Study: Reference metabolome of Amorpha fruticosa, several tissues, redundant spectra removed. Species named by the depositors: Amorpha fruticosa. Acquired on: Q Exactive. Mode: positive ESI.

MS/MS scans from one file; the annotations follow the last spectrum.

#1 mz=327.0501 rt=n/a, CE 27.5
- 98.985	51
- 161.023	4 "C9H5O3+"
- 162.031	44 "C9H6O3+•"
- 174.992	5
- 225.055	5 "C14H9O3+"
- 226.062	7 "C14H10O3+•"
- 253.050	6 "C15H9O4+ loss of C2H2O3"
- 254.021	12
- 254.057	5
- 266.021	7
- 269.045	30 "C15H9O5+ loss of C2H2O2"
- 282.016	31
- 282.052	4
- 283.060	7 "C16H11O5+ loss of CO2"
- 295.060	21
- 297.040	55 "C16H9O6+ loss of CH2O"
- 297.074	5
- 299.055	7 "C16H11O6+ loss of CO"
- 311.055	9
- 312.027	27
- 312.063	37
- 327.050	100 "C17H11O7+ (precursor)"
#2 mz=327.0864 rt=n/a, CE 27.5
- 81.071	5 "C6H9+"
- 98.985	21
- 135.044	7 "C8H7O2+"
- 162.031	12 "C9H6O3+•"
- 163.039	14 "C9H7O3+"
- 177.055	24 "C10H9O3+"
- 196.052	11 "C13H8O2+•"
- 211.076	9 "C14H11O2+"
- 214.062	5
- 215.071	6 "C13H11O3+"
- 224.047	8
- 227.070	7 "C14H11O3+"
- 239.070	28 "C15H11O3+ loss of C3H4O3"
- 241.050	5 "C14H9O4+ loss of C4H6O2"
- 256.073	7
- 267.065	54 "C16H11O4+ loss of C2H4O2"
- 269.045	5 "C15H9O5+ loss of C3H6O"
- 284.068	31 "C16H12O5+•"
- 295.060	21 "C17H11O5+ loss of CH4O"
- 299.091	100 "C17H15O5+ loss of CO"
- 312.063	5
- 327.086	49 "C18H15O6+ (precursor)"
#3 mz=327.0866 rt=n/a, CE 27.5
- 98.985	14
- 135.044	6 "C8H7O2+"
- 162.031	11 "C9H6O3+•"
- 163.039	14 "C9H7O3+"
- 177.055	22 "C10H9O3+"
- 196.052	8
- 211.076	9 "C14H11O2+"
- 214.063	5
- 215.070	6 "C13H11O3+"
- 224.047	7
- 227.070	5 "C14H11O3+"
- 239.070	23 "C15H11O3+ loss of C3H4O3"
- 241.050	5 "C14H9O4+ loss of C4H6O2"
- 243.102	4 "C15H15O3+ loss of C3O3"
- 256.073	7
- 267.065	49 "C16H11O4+ loss of C2H4O2"
- 269.045	5 "C15H9O5+ loss of C3H6O"
- 284.068	30 "C16H12O5+•"
- 295.060	18 "C17H11O5+ loss of CH4O"
- 299.092	100 "C17H15O5+ loss of CO"
- 312.062	5
- 327.086	51 "C18H15O6+ (precursor)"

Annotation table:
1 (327.0501): Ion C17H11O7+, likely [M+H]+ of C17H10O7; structure open.
Ranked candidates for C17H10O7 [M+H]+: Sophoracoumestan B, COc1c(O)ccc2c1oc(=O)c1c3cc4c(cc3oc21)OCO4 (0.06) | COc1ccc2c(oc(=O)c3c4cc5c(cc4oc23)OCO5)c1O (in silico) (0.04) | not listed (0.90)
2 (327.0864): Composition C18H15O6+; not identified further.
3 (327.0866): Composition C18H15O6+; not identified further.
